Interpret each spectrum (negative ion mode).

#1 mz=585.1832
++++ > 60 %: 57.0346 [C3H5O-] 99.0453 [C5H7O2-] 163.0403 [C9H7O3-] 193.0872 [C11H13O3-]. +++ 25–60 %: 178.0638 [C10H10O3-•]. ++ 5–25 %: 59.0139 [C2H3O2-] 61.9884 101.0245 [C4H5O3-] 125.0247 [C6H5O3-] 135.0453 [C8H7O2-].
Annotation: Tentative composition C26H33O15-. Estimated probability 0.88. Collision energy 27.5.

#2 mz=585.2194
++++ > 60 %: 585.2183 [C27H37O14- precursor]. +++ 25–60 %: 108.0219 [C6H4O2-•] 109.0297 [C6H5O2-] 152.0117 [C7H4O4-•]. ++ 5–25 %: 59.0139 [C2H3O2-] 61.9884 71.0138 [C3H3O2-] 85.0295 [C4H5O2-] 135.0455 [C8H7O2-] 153.0195 [C7H5O4-] 315.0727 [C13H15O9-] 357.0832 [C15H17O10-] 567.2089 [C27H35O13- loss of H2O]. + ≤ 5 %: 96.9603.
Annotation: The ion is C27H37O14-. Estimated probability 0.96. Collision energy 27.5.

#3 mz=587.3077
++++ > 60 %: 291.1970 [C18H27O3-]. ++ 5–25 %: 59.0139 [C2H3O2-] 96.9603 101.0247 [C4H5O3-] 185.1183 [C10H17O3-] 253.0932 [C9H17O8-] 292.1993 527.2872 [C27H43O10- loss of C2H4O2]. + ≤ 5 %: 263.1995.
Annotation: The ion is C29H47O12-. Estimated probability 0.99. Collision energy 27.5.

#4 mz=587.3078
++++ > 60 %: 125.0974 [C8H13O-] 187.0978 [C9H15O4-] 587.3083 [C29H47O12- precursor]. +++ 25–60 %: 111.0817 [C7H11O-] 173.0821 [C8H13O4-]. ++ 5–25 %: 57.0345 [C3H5O-] 59.0138 [C2H3O2-] 83.0505 [C5H7O-] 97.0660 [C6H9O-] 123.0817 [C8H11O-] 261.1342 [C12H21O6-] 291.1977 [C18H27O3-] 417.2127 [C20H33O9-] 431.2303 [C21H35O9-].
Annotation: The ion is C29H47O12-. Likely class: Glycerolipids. Estimated probability 0.99. Collision energy 27.5.

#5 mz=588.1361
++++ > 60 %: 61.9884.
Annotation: The ion is best explained as C27H26NO14-. Collision energy 27.5.

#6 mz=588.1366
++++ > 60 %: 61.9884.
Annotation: Precursor ion composition C27H26NO14-; no structure assigned. Collision energy 27.5.

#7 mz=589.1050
++++ > 60 %: 88.9882 [C2HO4-]. ++ 5–25 %: 60.9932 [CHO3-] 121.0297 [C7H5O2-].
Annotation: Formula only (level 4): C23H26O18, [M-H]-. Collision energy 27.5.

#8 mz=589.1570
++++ > 60 %: 133.0297 [C8H5O2-] 177.0195 [C9H5O4-]. +++ 25–60 %: 237.0770 [C12H13O5-]. ++ 5–25 %: 93.0347 [C6H5O-] 95.0504 [C6H7O-] 105.0347 [C7H5O-] 135.0453 [C8H7O2-] 155.0351 [C7H7O4-] 173.0456 [C7H9O5-] 178.0272 [C9H6O4-•] 179.0353 [C9H7O4-] 207.0301 [C10H7O5-] 222.0535 [C11H10O5-•] 415.1034 [C21H19O9-].
Annotation: Ion C28H29O14-, likely [M-H]- of C28H30O14; structure open. Estimated probability 0.96. Collision energy 27.5.

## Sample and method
Species named by the depositors: Phyllostachys edulis
Acquired on: Q Exactive
Title: Reference metabolome of Phyllostachys edulis, several tissues, redundant spectra removed
